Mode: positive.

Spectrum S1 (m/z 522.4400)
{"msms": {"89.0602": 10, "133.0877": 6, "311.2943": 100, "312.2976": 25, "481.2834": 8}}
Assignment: No annotation. Observed at 6.1 min.

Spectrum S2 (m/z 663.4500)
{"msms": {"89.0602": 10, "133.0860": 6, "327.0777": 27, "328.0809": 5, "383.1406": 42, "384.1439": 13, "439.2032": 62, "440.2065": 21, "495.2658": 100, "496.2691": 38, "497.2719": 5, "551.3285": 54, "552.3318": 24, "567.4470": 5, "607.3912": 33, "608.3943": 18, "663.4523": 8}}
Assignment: [M+H]+, C42H63O4P, CC(C)(C)c1ccc(OP(=O)(Oc2ccc(C(C)(C)C)cc2C(C)(C)C)Oc2ccc(C(C)(C)C)cc2C(C)(C)C)c(C(C)(C)C)c1, Tris(2,4-di-tert-butylphenyl)phosphate [level 2]. Class: Organic acids and derivatives > Organic phosphoric acids and derivatives. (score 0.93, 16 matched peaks). Observed at 5.9 min.
Peak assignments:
  327.0777 = C18H16O4P+
  383.1406 = C22H24O4P+
  439.2032 = C26H32O4P+
  495.2658 = C30H40O4P+
  551.3285 = C34H48O4P+
  607.3912 = C38H56O4P+ (loss of C4H8)
  663.4523 = precursor

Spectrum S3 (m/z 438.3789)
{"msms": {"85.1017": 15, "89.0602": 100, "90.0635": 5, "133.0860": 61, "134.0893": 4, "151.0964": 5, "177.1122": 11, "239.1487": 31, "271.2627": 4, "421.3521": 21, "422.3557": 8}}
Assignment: Ion C23H52NO6+, likely [M+NH4]+ of C23H48O6; structure open. Likely class: Organooxygen compounds. (p = 0.99). Observed at 5.7 min.
Structure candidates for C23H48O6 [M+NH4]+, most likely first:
  2-[2-[2-[2-(2-tridecoxyethoxy)ethoxy]ethoxy]ethoxy]ethanol, CCCCCCCCCCCCCOCCOCCOCCOCCOCCO 30%
  other 70%
Peak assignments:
  85.1017 = C6H13+
  151.0964 = C6H15O4+
  239.1487 = C10H23O6+
  421.3521 = C23H49O6+ (loss of NH3)

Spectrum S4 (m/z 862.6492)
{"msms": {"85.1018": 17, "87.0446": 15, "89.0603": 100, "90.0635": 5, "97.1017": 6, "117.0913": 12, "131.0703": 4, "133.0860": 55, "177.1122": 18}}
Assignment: Ion C43H92NO15+, likely [M+NH4]+ of C43H88O15; structure open. Likely class: Organooxygen compounds. (p = 0.96). Observed at 5.8 min.
Structure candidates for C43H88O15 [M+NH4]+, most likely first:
  CCCCCCCCCCCCCCCOCCOCCOCCOCCOCCOCCOCCOCCOCCOCCOCCOCCOCCOCCO 30%
  other 70%
Peak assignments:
  85.1018 = C6H13+
  87.0446 = C4H7O2+
  89.0603 = C4H9O2+
  97.1017 = C7H13+
  117.0913 = C6H13O2+
  131.0703 = C6H11O3+
  133.0860 = C6H13O3+
  177.1122 = C8H17O4+

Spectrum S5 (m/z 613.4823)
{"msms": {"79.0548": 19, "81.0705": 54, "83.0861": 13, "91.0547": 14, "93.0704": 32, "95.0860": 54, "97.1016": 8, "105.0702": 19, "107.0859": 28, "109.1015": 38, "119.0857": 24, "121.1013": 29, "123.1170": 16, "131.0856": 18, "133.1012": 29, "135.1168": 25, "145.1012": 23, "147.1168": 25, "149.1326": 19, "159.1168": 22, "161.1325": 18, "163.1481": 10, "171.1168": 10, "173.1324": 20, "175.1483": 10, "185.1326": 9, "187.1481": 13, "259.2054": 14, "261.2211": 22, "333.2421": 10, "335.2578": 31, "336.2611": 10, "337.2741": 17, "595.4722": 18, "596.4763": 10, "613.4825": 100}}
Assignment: Ion C39H65O5+, likely [M+H]+ of C39H64O5; structure open. Likely class: Glycerolipids. (p = 0.94). Observed at 6.3 min.
Peak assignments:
  79.0548 = C6H7+
  81.0705 = C6H9+
  83.0861 = C6H11+
  91.0547 = C7H7+
  93.0704 = C7H9+
  95.0860 = C7H11+
  97.1016 = C7H13+
  105.0702 = C8H9+
  107.0859 = C8H11+
  109.1015 = C8H13+
  119.0857 = C9H11+
  121.1013 = C9H13+
  123.1170 = C9H15+
  131.0856 = C10H11+
  133.1012 = C10H13+
  135.1168 = C10H15+
  145.1012 = C11H13+
  147.1168 = C11H15+
  149.1326 = C11H17+
  159.1168 = C12H15+
  161.1325 = C12H17+
  163.1481 = C12H19+
  171.1168 = C13H15+
  173.1324 = C13H17+
  175.1483 = C13H19+
  185.1326 = C14H17+
  187.1481 = C14H19+
  259.2054 = C18H27O+
  261.2211 = C18H29O+
  333.2421 = C21H33O3+
  335.2578 = C21H35O3+
  337.2741 = C21H37O3+
  595.4722 = C39H63O4+ (loss of H2O)
  613.4825 = precursor

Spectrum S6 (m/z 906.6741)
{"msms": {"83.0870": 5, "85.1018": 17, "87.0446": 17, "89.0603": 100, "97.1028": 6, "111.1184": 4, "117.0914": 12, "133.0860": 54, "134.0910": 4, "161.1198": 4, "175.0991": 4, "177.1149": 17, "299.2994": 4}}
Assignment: Ion C45H96NO16+, likely [M+NH4]+ of C45H92O16; structure open. (p = 0.93). Observed at 5.8 min.
Structure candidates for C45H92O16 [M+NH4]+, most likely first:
  CCCCCCCCCCCCCCCOCCOCCOCCOCCOCCOCCOCCOCCOCCOCCOCCOCCOCCOCCOCCO 22%
  other 78%
Peak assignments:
  85.1018 = C6H13+
  87.0446 = C4H7O2+
  89.0603 = C4H9O2+
  117.0914 = C6H13O2+
  133.0860 = C6H13O3+
  177.1149 = C11H15NO+•

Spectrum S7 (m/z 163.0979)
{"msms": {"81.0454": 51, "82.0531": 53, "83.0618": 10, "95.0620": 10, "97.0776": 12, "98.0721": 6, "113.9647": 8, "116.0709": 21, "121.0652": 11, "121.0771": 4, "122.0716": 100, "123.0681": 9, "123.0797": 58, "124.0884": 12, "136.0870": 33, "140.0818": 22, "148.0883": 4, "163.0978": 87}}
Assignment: Composition C8H11N4+; not identified further. (p = 1.00). Observed at 6.2 min.
Peak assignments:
  81.0454 = C4H5N2+ (loss of C4H6N2)
  98.0721 = C4H8N3+ (loss of C4H3N)
  121.0771 = C7H9N2+ (loss of CH2N2)
  122.0716 = C6H8N3+ (loss of C2H3N)
  123.0797 = C6H9N3+•
  136.0870 = C7H10N3+ (loss of HCN)
  163.0978 = precursor

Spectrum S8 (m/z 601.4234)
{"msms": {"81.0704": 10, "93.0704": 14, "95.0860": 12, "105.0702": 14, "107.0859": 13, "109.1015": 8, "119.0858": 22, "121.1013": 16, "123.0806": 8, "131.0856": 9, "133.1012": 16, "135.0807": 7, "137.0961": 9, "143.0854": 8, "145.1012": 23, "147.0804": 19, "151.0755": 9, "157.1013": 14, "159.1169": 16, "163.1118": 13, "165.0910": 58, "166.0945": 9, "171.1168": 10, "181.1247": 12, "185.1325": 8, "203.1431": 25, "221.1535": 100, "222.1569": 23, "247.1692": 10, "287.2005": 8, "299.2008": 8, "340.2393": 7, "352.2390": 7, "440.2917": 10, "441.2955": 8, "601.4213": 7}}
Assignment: Composition C40H57O4+; not identified further. Likely class: Prenol lipids. (p = 0.98). Observed at 5.9 min.
Peak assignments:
  81.0704 = C6H9+
  93.0704 = C7H9+
  95.0860 = C7H11+
  105.0702 = C8H9+
  107.0859 = C8H11+
  109.1015 = C8H13+
  119.0858 = C9H11+
  121.1013 = C9H13+
  123.0806 = C8H11O+
  131.0856 = C10H11+
  133.1012 = C10H13+
  135.0807 = C9H11O+
  137.0961 = C9H13O+
  143.0854 = C11H11+
  145.1012 = C11H13+
  147.0804 = C10H11O+
  151.0755 = C9H11O2+
  157.1013 = C12H13+
  159.1169 = C12H15+
  163.1118 = C11H15O+
  165.0910 = C10H13O2+
  171.1168 = C13H15+
  185.1325 = C14H17+
  203.1431 = C14H19O+
  221.1535 = C14H21O2+
  247.1692 = C16H23O2+
  287.2005 = C19H27O2+
  299.2008 = C20H27O2+
  440.2917 = C28H40O4+•
  601.4213 = precursor

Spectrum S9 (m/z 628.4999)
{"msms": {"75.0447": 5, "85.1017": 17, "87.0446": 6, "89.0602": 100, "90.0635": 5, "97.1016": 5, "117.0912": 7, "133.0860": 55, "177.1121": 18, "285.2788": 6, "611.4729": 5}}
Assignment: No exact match. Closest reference: Polidocanol, CCCCCCCCCCCCOCCOCCOCCOCCOCCOCCOCCOCCOCCO ([M+NH4]+ 600.4681), shifted by +28.0313 (+C2H4). That gives C32H66O10 ([M+NH4]+). Likely change: C2H4 more (chain two carbons longer, or two methyls). The link is tentative. Observed at 5.8 min.
Peak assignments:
  85.1017 = C6H13+
  87.0446 = C4H7O2+
  89.0602 = C4H9O2+
  97.1016 = C7H13+
  117.0912 = C6H13O2+
  133.0860 = C6H13O3+
  177.1121 = C8H17O4+
  285.2788 = C18H37O2+
  611.4729 = C32H67O10+ (loss of NH3)

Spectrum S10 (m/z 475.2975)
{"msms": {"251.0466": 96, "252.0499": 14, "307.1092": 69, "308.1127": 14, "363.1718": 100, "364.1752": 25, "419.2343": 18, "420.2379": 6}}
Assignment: Ion C28H44O4P+, likely [M+H]+ of C28H43O4P; structure open. Likely class: Organic phosphoric acids and derivatives. (p = 0.90). Observed at 6.2 min.
Structure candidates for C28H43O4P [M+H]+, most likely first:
  bis(2,4-ditert-butylphenyl) hydrogen phosphate, CC(C)(C)c1ccc(OP(=O)(O)Oc2ccc(C(C)(C)C)cc2C(C)(C)C)c(C(C)(C)C)c1 30%
  bis(2,6-ditert-butylphenyl) hydrogen phosphate, CC(C)(C)c1cccc(C(C)(C)C)c1OP(=O)(O)Oc1c(C(C)(C)C)cccc1C(C)(C)C 7%
  CC(C)(C)CC(C)(C)c1ccc(OP(=O)(O)Oc2ccc(C(C)(C)CC(C)(C)C)cc2)cc1 4%
  bis(3,5-ditert-butylphenyl) hydrogen phosphate, CC(C)(C)c1cc(OP(=O)(O)Oc2cc(C(C)(C)C)cc(C(C)(C)C)c2)cc(C(C)(C)C)c1 3%
  other 56%
Peak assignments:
  251.0466 = C12H12O4P+
  307.1092 = C16H20O4P+
  363.1718 = C20H28O4P+
  419.2343 = C24H36O4P+ (loss of C4H8)

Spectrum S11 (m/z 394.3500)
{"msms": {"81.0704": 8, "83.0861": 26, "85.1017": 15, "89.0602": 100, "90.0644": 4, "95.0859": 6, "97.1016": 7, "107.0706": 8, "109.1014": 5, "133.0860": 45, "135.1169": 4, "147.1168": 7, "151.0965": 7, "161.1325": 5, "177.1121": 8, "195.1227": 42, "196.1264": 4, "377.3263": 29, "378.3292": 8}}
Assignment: Ion C21H48NO5+, likely [M+NH4]+ of C21H44O5; structure open. Likely class: Organooxygen compounds. (p = 0.93). Observed at 5.7 min.
Structure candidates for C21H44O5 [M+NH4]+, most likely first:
  2-[2-[2-(2-tridecoxyethoxy)ethoxy]ethoxy]ethanol, CCCCCCCCCCCCCOCCOCCOCCOCCO 30%
  2-[2-[2-[2-(11-methyldodecoxy)ethoxy]ethoxy]ethoxy]ethanol, CC(C)CCCCCCCCCCOCCOCCOCCOCCO 5%
  other 65%
Peak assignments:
  81.0704 = C6H9+
  83.0861 = C6H11+
  85.1017 = C6H13+
  95.0859 = C7H11+
  97.1016 = C7H13+
  107.0706 = C4H11O3+
  109.1014 = C8H13+
  135.1169 = C10H15+
  147.1168 = C11H15+
  151.0965 = C6H15O4+
  161.1325 = C12H17+
  195.1227 = C8H19O5+
  377.3263 = C21H45O5+ (loss of NH3)

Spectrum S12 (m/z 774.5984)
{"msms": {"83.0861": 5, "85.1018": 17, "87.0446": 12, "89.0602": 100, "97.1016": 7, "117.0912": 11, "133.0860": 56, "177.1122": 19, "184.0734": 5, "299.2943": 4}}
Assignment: Ion C39H84NO13+, likely [M+NH4]+ of C39H80O13; structure open. Likely class: Organooxygen compounds. (p = 0.98). Observed at 5.8 min.
Structure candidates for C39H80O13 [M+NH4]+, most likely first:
  CCCCCCCCCCCCCCCOCCOCCOCCOCCOCCOCCOCCOCCOCCOCCOCCOCCO 49%
  other 51%
Peak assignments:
  83.0861 = C6H11+
  85.1018 = C6H13+
  87.0446 = C4H7O2+
  89.0602 = C4H9O2+
  97.1016 = C7H13+
  117.0912 = C6H13O2+
  133.0860 = C6H13O3+
  177.1122 = C8H17O4+
  299.2943 = C19H39O2+

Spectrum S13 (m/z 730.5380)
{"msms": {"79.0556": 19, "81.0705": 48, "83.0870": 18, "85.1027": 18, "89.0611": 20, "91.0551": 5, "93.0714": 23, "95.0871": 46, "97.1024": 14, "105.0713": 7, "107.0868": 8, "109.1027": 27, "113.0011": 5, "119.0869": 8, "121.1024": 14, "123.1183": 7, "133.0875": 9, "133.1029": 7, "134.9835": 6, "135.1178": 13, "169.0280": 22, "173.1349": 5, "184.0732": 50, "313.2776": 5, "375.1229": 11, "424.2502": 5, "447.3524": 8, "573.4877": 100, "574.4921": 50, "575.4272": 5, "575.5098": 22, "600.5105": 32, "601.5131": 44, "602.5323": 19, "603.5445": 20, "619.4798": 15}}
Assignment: Fragments are those of a phosphatidylcholine. Mass fits PC 32:2, C40H76NO8P, as [M+H]+. Only the total of carbons and double bonds is known. Observed at 6.1 min.
Peak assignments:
  81.0705 = C6H9+
  91.0551 = C7H7+
  97.1024 = C7H13+
  113.0011 = CH6O4P+
  121.1024 = C9H13+
  134.9835 = C3H4O4P+
  135.1178 = C10H15+
  184.0732 = C5H15NO4P+
  573.4877 = C37H65O4+
  600.5105 = C35H71NO4P+

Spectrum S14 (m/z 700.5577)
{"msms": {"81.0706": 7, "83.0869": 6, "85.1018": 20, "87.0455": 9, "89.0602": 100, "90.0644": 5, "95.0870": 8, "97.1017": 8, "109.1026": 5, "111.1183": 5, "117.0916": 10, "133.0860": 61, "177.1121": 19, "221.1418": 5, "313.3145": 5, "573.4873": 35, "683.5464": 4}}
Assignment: Ion C36H78NO11+, likely [M+NH4]+ of C36H74O11; structure open. Likely class: Organooxygen compounds. (p = 0.95). Observed at 6.0 min.
Structure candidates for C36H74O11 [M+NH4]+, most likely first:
  CCCCCCCCCCCCCCCCOCCOCCOCCOCCOCCOCCOCCOCCOCCOCCO 50%
  other 50%
Peak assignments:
  81.0706 = C6H9+
  85.1018 = C6H13+
  89.0602 = C4H9O2+
  97.1017 = C7H13+
  117.0916 = C6H13O2+
  133.0860 = C6H13O3+
  177.1121 = C8H17O4+

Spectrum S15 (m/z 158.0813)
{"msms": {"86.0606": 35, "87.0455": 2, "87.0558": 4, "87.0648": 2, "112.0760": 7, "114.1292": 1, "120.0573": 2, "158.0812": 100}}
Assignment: Composition C7H12NO3+; not identified further. May be an in-source fragment. (p = 0.97). Observed at 6.2 min.
Peak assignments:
  86.0606 = C4H8NO+ (loss of C3H4O2)
  112.0760 = C6H10NO+ (loss of CH2O2)
  158.0812 = precursor

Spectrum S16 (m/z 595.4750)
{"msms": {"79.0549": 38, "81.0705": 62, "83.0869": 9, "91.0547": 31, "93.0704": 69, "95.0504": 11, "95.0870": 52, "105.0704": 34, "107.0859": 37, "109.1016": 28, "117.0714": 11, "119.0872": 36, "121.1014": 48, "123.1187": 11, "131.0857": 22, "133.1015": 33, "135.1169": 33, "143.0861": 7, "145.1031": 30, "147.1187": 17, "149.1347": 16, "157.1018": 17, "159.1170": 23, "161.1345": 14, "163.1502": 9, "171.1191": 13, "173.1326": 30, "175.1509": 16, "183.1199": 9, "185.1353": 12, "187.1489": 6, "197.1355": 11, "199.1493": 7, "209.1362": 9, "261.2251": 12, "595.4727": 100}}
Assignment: Composition C39H63O4+; not identified further. Likely class: Glycerolipids. (p = 1.00). Observed at 6.2 min.
Peak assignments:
  79.0549 = C6H7+
  81.0705 = C6H9+
  91.0547 = C7H7+
  93.0704 = C7H9+
  105.0704 = C8H9+
  107.0859 = C8H11+
  109.1016 = C8H13+
  121.1014 = C9H13+
  131.0857 = C10H11+
  133.1015 = C10H13+
  135.1169 = C10H15+
  143.0861 = C11H11+
  157.1018 = C12H13+
  159.1170 = C12H15+
  173.1326 = C13H17+
  187.1489 = C14H19+
  199.1493 = C15H19+
  595.4727 = precursor

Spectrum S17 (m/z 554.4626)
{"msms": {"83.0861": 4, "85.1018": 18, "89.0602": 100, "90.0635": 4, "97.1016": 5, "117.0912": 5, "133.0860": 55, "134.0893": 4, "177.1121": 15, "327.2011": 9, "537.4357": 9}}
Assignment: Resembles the [M+NH4]+ spectrum of Polidocanol (CCCCCCCCCCCCOCCOCCOCCOCCOCCOCCOCCOCCOCCO, m/z 600.4681); the precursor differs by -CH2O2. That gives C29H60O8 ([M+NH4]+). The scaffold is a hypothesis. Observed at 5.9 min.
Peak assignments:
  83.0861 = C6H11+
  85.1018 = C6H13+
  97.1016 = C7H13+
  117.0912 = C6H13O2+
  327.2011 = C14H31O8+
  537.4357 = C29H61O8+ (loss of NH3)

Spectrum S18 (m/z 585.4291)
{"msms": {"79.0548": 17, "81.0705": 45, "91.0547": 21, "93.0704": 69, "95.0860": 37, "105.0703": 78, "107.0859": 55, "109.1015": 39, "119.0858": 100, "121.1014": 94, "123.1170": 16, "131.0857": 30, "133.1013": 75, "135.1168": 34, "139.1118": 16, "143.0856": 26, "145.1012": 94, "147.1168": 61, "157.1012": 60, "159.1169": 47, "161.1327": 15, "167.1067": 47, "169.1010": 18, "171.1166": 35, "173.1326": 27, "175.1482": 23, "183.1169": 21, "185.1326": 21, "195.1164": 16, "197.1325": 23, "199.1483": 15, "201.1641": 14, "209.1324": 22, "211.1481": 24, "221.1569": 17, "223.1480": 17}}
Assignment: C40H56O3, [M+H]+: Antheraxanthin or an isomer (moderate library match). CC(C=CC=C(C)C=CC1=C(C)CC(O)CC1(C)C)=CC=CC=C(C)C=CC=C(C)C=CC12OC1(C)CC(O)CC2(C)C. (Lipids and lipid-like molecules > Prenol lipids). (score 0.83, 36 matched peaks). Observed at 6.0 min.
Peak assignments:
  93.0704 = C7H9+
  95.0860 = C7H11+
  105.0703 = C8H9+
  107.0859 = C8H11+
  109.1015 = C8H13+
  119.0858 = C9H11+
  121.1014 = C9H13+
  131.0857 = C10H11+
  133.1013 = C10H13+
  135.1168 = C10H15+
  143.0856 = C11H11+
  145.1012 = C11H13+
  147.1168 = C11H15+
  157.1012 = C12H13+
  159.1169 = C12H15+
  161.1327 = C12H17+
  169.1010 = C13H13+
  171.1166 = C13H15+
  173.1326 = C13H17+
  175.1482 = C13H19+
  183.1169 = C14H15+
  185.1326 = C14H17+
  195.1164 = C15H15+
  197.1325 = C15H17+
  199.1483 = C15H19+
  201.1641 = C15H21+
  209.1324 = C16H17+
  211.1481 = C16H19+
  223.1480 = C17H19+

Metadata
Organism or sample type: Zea mays
Instrument: Q-Exactive
Run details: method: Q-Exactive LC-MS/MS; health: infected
Project: 3D-Maize I
